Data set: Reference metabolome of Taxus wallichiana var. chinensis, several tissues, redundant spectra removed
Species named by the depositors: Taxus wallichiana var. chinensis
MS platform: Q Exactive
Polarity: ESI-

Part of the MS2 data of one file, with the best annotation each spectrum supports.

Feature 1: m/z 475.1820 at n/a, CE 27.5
59.014:35 71.014:31 89.024:49[C3H5O3-] 122.037:21 181.087:999[C10H13O3-] 293.088:99[C11H17O9- loss of C10H14O3] 475.183:102[C21H31O12- (precursor)]
Ion formula C21H31O12-; adduct and structure open.

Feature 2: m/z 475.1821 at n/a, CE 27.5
59.014:164[C2H3O2-] 60.993:97[CHO3-] 71.014:120[C3H3O2-] 73.029:34 85.029:45[C4H5O2-] 87.009:180[C3H3O3-] 88.988:999[C2HO4-] 89.024:248[C3H5O3-] 101.025:180[C4H5O3-] 113.025:29 116.928:33 125.024:30 139.041:22 161.045:38 167.035:82[C8H7O4-] 168.006:30 181.087:278[C10H13O3-] 195.066:107[C10H11O4-] 200.038:20 224.185:20 242.902:20 269.102:74[C13H17O6-] 415.160:288[C19H27O10- loss of C2H4O2]
Ion formula C21H31O12-; adduct and structure open.

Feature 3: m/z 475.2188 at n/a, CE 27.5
59.014:315[C2H3O2-] 61.988:45 71.014:459[C3H3O2-] 73.029:164[C3H5O2-] 83.014:65[C4H3O2-] 85.030:229[C4H5O2-] 87.009:12[C3H3O3-] 89.025:98[C3H5O3-] 95.014:21[C5H3O2-] 97.029:20[C5H5O2-] 99.009:42[C4H3O3-] 101.024:455[C4H5O3-] 113.025:244[C5H5O3-] 119.035:42[C4H7O4-] 125.024:15[C6H5O3-] 131.887:10 143.035:42[C6H7O4-] 154.087:10 159.030:10[C6H7O5-] 161.046:142[C6H9O5-] 179.057:41[C6H11O6-] 191.036:19 221.067:15[C8H13O7-] 222.983:11 298.106:12 313.166:112[C16H25O6- loss of C6H10O5] 475.219:999[C22H35O11- (precursor)]
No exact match. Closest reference: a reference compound, CC1(C)C2CC=C(COC3OC(COC4OCC(O)(CO)C4O)C(O)C(O)C3O)C1C2 ([M-H]- 445.2079), shifted by +30.0106 (+CH2O). 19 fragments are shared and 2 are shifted. So [M-H]- of C22H36O11.

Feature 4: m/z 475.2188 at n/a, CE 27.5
59.014:999[C2H3O2-] 71.014:109[C3H3O2-] 73.029:21 85.029:45[C4H5O2-] 101.024:61[C4H5O3-] 155.107:54[C9H15O2-] 397.185:36 415.197:586[C20H31O9- loss of C2H4O2]
Ion formula C22H35O11-; adduct and structure open.

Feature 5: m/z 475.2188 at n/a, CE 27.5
55.019:25 57.034:25 59.014:745[C2H3O2-] 71.014:849[C3H3O2-] 73.030:309[C3H5O2-] 83.014:162[C4H3O2-] 85.029:353[C4H5O2-] 87.009:58[C3H3O3-] 89.024:358[C3H5O3-] 95.014:82[C5H3O2-] 97.029:30 99.009:63[C4H3O3-] 101.024:747[C4H5O3-] 113.025:380[C5H5O3-] 119.035:133[C4H7O4-] 125.024:19 131.035:20 143.035:28 159.030:30 161.046:255[C6H9O5-] 166.063:18 179.056:204[C6H11O6-] 181.087:26 221.066:59[C8H13O7-] 256.882:18 313.166:204[C16H25O6- loss of C6H10O5] 415.233:104 475.219:999[C22H35O11- (precursor)]
Ion formula C22H35O11-; adduct and structure open.
